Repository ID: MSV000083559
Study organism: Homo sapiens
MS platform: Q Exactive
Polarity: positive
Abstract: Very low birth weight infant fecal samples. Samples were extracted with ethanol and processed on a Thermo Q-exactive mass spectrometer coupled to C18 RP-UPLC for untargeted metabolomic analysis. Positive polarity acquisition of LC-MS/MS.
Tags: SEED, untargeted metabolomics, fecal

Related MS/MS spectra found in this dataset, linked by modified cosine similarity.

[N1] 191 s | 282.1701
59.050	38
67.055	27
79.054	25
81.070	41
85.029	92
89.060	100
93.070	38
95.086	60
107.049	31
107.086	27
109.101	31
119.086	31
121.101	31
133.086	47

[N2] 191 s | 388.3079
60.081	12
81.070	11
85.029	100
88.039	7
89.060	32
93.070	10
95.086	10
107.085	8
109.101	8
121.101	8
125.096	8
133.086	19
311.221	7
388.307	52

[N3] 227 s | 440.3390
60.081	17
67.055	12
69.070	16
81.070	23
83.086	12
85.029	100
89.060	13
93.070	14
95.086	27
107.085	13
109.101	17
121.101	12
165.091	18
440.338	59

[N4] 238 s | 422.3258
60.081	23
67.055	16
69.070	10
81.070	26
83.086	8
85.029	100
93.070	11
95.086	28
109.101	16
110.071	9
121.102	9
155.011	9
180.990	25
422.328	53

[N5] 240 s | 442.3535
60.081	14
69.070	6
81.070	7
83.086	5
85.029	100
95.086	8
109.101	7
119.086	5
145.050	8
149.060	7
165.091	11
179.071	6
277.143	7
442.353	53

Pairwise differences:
N3 to N5: +2.015, +H2
N2 to N3: +52.031, +C4H4
N1 to N3: +158.169, +C10H22O
N4 to N3: +18.013, +H2O

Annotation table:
N3: [M+H]+ of CAR 18:2;O, C25H45NO5 (rule-based lipid annotation).
N5: [M+H]+ of CAR 18:1;O, C25H47NO5 (rule-based lipid annotation).
N2: Fragments are those of a acylcarnitine. Mass fits CAR 14:0;O, C21H41NO5, as [M+H]+.
N1: Fragments: 95.086 C7H11+, 85.029 C4H5O2+. Ion formula C15H24NO4+; adduct and structure open.
N4: Ion formula C25H44NO4+; adduct and structure open. Class: Fatty Acyls.
